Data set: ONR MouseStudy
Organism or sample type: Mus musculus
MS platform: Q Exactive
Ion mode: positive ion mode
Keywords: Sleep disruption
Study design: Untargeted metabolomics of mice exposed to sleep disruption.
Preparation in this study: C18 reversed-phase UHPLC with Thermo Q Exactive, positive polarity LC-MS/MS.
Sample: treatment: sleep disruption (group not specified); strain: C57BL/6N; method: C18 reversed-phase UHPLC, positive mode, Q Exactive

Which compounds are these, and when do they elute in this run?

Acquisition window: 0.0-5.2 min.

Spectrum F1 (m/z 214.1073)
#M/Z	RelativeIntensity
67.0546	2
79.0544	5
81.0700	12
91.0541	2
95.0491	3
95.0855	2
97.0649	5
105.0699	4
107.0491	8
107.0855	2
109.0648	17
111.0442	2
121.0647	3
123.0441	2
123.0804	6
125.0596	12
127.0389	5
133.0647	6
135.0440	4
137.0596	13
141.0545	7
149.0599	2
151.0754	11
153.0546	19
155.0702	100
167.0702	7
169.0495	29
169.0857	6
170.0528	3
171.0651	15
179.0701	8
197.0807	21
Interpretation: The ion is C10H16NO4+. Estimated probability 1.00. It comes off at 1.3 min.
Peak formulas, by exact mass: 79.0544 C6H7+ | 81.0700 C6H9+ | 97.0649 C6H9O+ | 105.0699 C8H9+ | 107.0491 C7H7O+ | 109.0648 C7H9O+ | 123.0804 C8H11O+ loss of C2H5NO3 | 125.0596 C7H9O2+ loss of C3H7NO2 | 127.0389 C6H7O3+ loss of C4H9NO | 133.0647 C9H9O+ loss of CH7NO3 | 135.0440 C8H7O2+ loss of C2H9NO2 | 141.0545 C7H9O3+ loss of C3H7NO | 151.0754 C9H11O2+ loss of CH5NO2 | 153.0546 C8H9O3+ loss of C2H7NO | 155.0702 C8H11O3+ loss of C2H5NO | 167.0702 C9H11O3+ loss of CH5NO | 169.0495 C8H9O4+ loss of C2H7N | 169.0857 C9H13O3+ loss of CH3NO | 171.0651 C8H11O4+ loss of C2H5N | 179.0701 C10H11O3+ loss of H2O + NH3 | 197.0807 C10H13O4+ loss of NH3

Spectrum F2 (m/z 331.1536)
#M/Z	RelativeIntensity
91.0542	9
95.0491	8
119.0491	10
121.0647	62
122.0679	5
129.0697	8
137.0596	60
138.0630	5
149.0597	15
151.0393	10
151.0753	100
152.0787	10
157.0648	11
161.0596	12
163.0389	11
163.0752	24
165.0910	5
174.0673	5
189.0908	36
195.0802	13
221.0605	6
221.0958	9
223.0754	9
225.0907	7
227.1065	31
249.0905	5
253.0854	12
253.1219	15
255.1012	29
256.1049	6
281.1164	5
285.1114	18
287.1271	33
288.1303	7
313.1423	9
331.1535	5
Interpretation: The ion is C19H23O5+. Estimated probability 1.00. It comes off at 2.6 min.
Peak formulas, by exact mass: 91.0542 C7H7+ | 95.0491 C6H7O+ | 119.0491 C8H7O+ | 129.0697 C10H9+ | 149.0597 C9H9O2+ | 151.0393 C8H7O3+ | 151.0753 C9H11O2+ | 157.0648 C11H9O+ | 161.0596 C10H9O2+ | 163.0389 C9H7O3+ | 163.0752 C10H11O2+ | 165.0910 C10H13O2+ | 189.0908 C12H13O2+ | 195.0802 C14H11O+ | 221.0958 C16H13O+ | 225.0907 C15H13O2+ | 227.1065 C15H15O2+ | 249.0905 C17H13O2+ loss of C2H10O3 | 253.0854 C16H13O3+ loss of C3H10O2 | 253.1219 C17H17O2+ loss of C2H6O3 | 255.1012 C16H15O3+ loss of C3H8O2 | 281.1164 C18H17O3+ loss of CH6O2 | 285.1114 C17H17O4+ loss of C2H6O | 287.1271 C17H19O4+ loss of C2H4O | 313.1423 C19H21O4+ loss of H2O | 331.1535 C19H23O5+ precursor

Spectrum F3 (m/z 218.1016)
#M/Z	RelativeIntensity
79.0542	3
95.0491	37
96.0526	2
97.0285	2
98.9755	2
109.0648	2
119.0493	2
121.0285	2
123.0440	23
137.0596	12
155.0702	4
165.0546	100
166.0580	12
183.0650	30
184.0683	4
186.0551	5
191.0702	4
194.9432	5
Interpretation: C9H16NO5+; most likely C9H12O5 as [M+NH4]+. No structure assigned. Estimated probability 0.99. It comes off at 1.0 min.
Peak formulas, by exact mass: 95.0491 C6H7O+ | 123.0440 C7H7O2+ loss of C2H9NO3 | 165.0546 C9H9O3+ loss of 2 H2O + NH3 | 183.0650 C9H11O4+ loss of H2O + NH3

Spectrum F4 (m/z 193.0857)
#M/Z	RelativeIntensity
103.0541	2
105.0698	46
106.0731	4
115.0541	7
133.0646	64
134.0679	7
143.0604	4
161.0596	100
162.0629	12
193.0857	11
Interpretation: The ion is C11H13O3+. Estimated probability 1.00. It comes off at 2.2 min.
Peak formulas, by exact mass: 105.0698 C8H9+ loss of C3H4O3 | 115.0541 C9H7+ loss of C2H6O3 | 133.0646 C9H9O+ loss of C2H4O2 | 161.0596 C10H9O2+ loss of CH4O | 193.0857 C11H13O3+ precursor

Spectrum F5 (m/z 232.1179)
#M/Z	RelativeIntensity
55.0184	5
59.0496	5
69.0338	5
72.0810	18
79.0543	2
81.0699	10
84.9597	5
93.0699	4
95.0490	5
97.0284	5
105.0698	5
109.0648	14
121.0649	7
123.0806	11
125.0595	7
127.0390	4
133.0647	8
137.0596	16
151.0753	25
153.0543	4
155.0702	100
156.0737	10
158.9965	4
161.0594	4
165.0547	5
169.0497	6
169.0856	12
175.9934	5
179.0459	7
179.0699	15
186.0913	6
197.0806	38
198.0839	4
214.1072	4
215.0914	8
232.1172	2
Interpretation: C10H18NO5+; most likely C10H14O5 as [M+NH4]+. No structure assigned. Estimated probability 0.93. It comes off at 1.2 min.
Peak formulas, by exact mass: 55.0184 C3H3O+ | 59.0496 C3H7O+ | 69.0338 C4H5O+ | 81.0699 C6H9+ | 93.0699 C7H9+ | 95.0490 C6H7O+ | 97.0284 C5H5O2+ | 105.0698 C8H9+ | 109.0648 C7H9O+ | 123.0806 C8H11O+ | 125.0595 C7H9O2+ | 127.0390 C6H7O3+ | 133.0647 C9H9O+ loss of CH9NO4 | 151.0753 C9H11O2+ loss of CH7NO3 | 153.0543 C8H9O3+ loss of C2H9NO2 | 155.0702 C8H11O3+ loss of C2H7NO2 | 165.0547 C9H9O3+ loss of CH9NO2 | 169.0497 C8H9O4+ loss of C2H9NO | 169.0856 C9H13O3+ loss of CH5NO2 | 179.0699 C10H11O3+ loss of 2 H2O + NH3 | 197.0806 C10H13O4+ loss of H2O + NH3 | 215.0914 C10H15O5+ loss of NH3 | 232.1172 C10H18NO5+ precursor

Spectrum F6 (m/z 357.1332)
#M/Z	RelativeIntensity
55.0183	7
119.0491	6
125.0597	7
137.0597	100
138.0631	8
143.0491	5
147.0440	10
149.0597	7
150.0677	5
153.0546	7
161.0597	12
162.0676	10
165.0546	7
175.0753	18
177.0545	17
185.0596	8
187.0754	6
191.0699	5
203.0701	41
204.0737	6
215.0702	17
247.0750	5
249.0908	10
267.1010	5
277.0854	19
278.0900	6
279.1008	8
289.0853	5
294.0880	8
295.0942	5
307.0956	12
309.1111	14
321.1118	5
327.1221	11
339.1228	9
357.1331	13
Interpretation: The ion is C20H21O6+. Estimated probability 1.00. It comes off at 2.2 min.
Peak formulas, by exact mass: 55.0183 C3H3O+ | 119.0491 C8H7O+ | 125.0597 C7H9O2+ | 143.0491 C10H7O+ | 147.0440 C9H7O2+ | 149.0597 C9H9O2+ | 153.0546 C8H9O3+ | 161.0597 C10H9O2+ | 162.0676 C10H10O2+• | 165.0546 C9H9O3+ | 175.0753 C11H11O2+ | 177.0545 C10H9O3+ | 185.0596 C12H9O2+ | 187.0754 C12H11O2+ | 191.0699 C11H11O3+ | 203.0701 C12H11O3+ | 215.0702 C13H11O3+ | 247.0750 C17H11O2+ | 249.0908 C17H13O2+ | 267.1010 C17H15O3+ loss of C3H6O3 | 277.0854 C18H13O3+ loss of C2H8O3 | 279.1008 C18H15O3+ loss of C2H6O3 | 289.0853 C19H13O3+ loss of CH8O3 | 307.0956 C19H15O4+ loss of CH6O2 | 309.1111 C19H17O4+ loss of CH4O2 | 321.1118 C20H17O4+ loss of 2 H2O | 327.1221 C19H19O5+ loss of CH2O | 339.1228 C20H19O5+ loss of H2O | 357.1331 C20H21O6+ precursor

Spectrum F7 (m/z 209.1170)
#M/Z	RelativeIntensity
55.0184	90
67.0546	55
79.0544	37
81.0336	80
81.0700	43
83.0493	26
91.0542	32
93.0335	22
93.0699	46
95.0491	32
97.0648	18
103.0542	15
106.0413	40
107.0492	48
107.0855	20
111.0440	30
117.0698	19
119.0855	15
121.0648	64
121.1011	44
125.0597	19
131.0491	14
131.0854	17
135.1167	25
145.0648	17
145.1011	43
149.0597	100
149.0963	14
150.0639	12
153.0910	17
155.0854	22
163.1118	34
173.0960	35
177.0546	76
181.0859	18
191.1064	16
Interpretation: The ion is C12H17O3+. Estimated probability 1.00. It comes off at 2.8 min.
Peak formulas, by exact mass: 55.0184 C3H3O+ | 67.0546 C5H7+ | 79.0544 C6H7+ | 81.0336 C5H5O+ | 81.0700 C6H9+ | 83.0493 C5H7O+ | 91.0542 C7H7+ | 93.0335 C6H5O+ | 93.0699 C7H9+ | 95.0491 C6H7O+ | 97.0648 C6H9O+ | 103.0542 C8H7+ | 106.0413 C7H6O+• | 107.0492 C7H7O+ | 107.0855 C8H11+ | 111.0440 C6H7O2+ loss of C6H10O | 117.0698 C9H9+ loss of C3H8O3 | 119.0855 C9H11+ loss of C3H6O3 | 121.1011 C9H13+ loss of C3H4O3 | 125.0597 C7H9O2+ loss of C5H8O | 131.0491 C9H7O+ loss of C3H10O2 | 131.0854 C10H11+ loss of C2H6O3 | 135.1167 C10H15+ loss of C2H2O3 | 145.0648 C10H9O+ loss of C2H8O2 | 145.1011 C11H13+ loss of CH2O2 + H2O | 149.0597 C9H9O2+ loss of C3H8O | 149.0963 C10H13O+ loss of C2H4O2 | 153.0910 C9H13O2+ loss of C3H4O | 155.0854 C12H11+ loss of 3 H2O | 163.1118 C11H15O+ loss of CH2O2 | 173.0960 C12H13O+ loss of 2 H2O | 181.0859 C10H13O3+ loss of C2H4 | 191.1064 C12H15O2+ loss of H2O

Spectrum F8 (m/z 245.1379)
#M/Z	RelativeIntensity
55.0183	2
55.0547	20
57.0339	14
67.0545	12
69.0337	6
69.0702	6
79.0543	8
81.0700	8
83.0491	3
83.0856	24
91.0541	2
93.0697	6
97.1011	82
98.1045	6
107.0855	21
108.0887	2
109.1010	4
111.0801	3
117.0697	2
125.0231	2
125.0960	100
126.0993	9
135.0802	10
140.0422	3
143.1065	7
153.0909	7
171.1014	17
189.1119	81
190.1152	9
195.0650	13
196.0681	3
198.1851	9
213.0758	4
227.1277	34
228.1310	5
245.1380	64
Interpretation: The ion is C12H21O5+. Estimated probability 0.99. It comes off at 2.6 min.
Peak formulas, by exact mass: 55.0547 C4H7+ | 57.0339 C3H5O+ | 67.0545 C5H7+ | 69.0337 C4H5O+ | 69.0702 C5H9+ | 79.0543 C6H7+ | 81.0700 C6H9+ | 83.0856 C6H11+ | 93.0697 C7H9+ | 97.1011 C7H13+ | 107.0855 C8H11+ | 109.1010 C8H13+ | 125.0960 C8H13O+ | 135.0802 C9H11O+ | 143.1065 C8H15O2+ | 153.0909 C9H13O2+ loss of C3H8O3 | 171.1014 C9H15O3+ loss of C3H6O2 | 189.1119 C9H17O4+ loss of C3H4O | 227.1277 C12H19O4+ loss of H2O | 245.1380 C12H21O5+ precursor

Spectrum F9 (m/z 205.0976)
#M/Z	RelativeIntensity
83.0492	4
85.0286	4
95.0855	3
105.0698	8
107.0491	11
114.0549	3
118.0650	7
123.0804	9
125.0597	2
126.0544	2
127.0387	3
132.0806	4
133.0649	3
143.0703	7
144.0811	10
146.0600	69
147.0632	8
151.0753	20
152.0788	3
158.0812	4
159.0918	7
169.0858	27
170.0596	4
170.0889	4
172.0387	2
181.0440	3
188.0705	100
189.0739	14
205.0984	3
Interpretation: Formula C11H12N2O2, ion [M+H]+. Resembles Tryptophan (NC(Cc1c[nH]c2ccccc12)C(=O)O) but not peak for peak; possibly an isomer. The isomer O=C(O)CNCc1c[nH]c2ccccc12 fits about as well. It comes off at 0.9 min.
Peak formulas, by exact mass: 118.0650 C8H8N+ loss of C3H5NO2 | 132.0806 C9H10N+ loss of C2H3NO2 | 144.0811 C10H10N+ loss of CH3NO2 | 146.0600 C9H8NO+ loss of C2H5NO | 159.0918 C10H11N2+ loss of CH2O2 | 170.0596 C11H8NO+ loss of H2O + NH3 | 188.0705 C11H10NO2+ loss of NH3 | 205.0984 C11H13N2O2+ precursor

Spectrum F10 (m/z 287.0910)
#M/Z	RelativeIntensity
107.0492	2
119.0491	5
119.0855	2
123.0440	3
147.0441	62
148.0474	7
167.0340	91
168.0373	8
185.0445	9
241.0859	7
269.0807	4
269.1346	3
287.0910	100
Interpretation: Sakuranetin, C16H14O5, [M+H]+, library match (level 2). SMILES COc1cc(O)c2c(c1)OC(c1ccc(O)cc1)CC2=O. It comes off at 2.8 min.
Peak formulas, by exact mass: 107.0492 C7H7O+ | 119.0491 C8H7O+ | 123.0440 C7H7O2+ | 147.0441 C9H7O2+ | 167.0340 C8H7O4+ | 287.0910 C16H15O5+ precursor
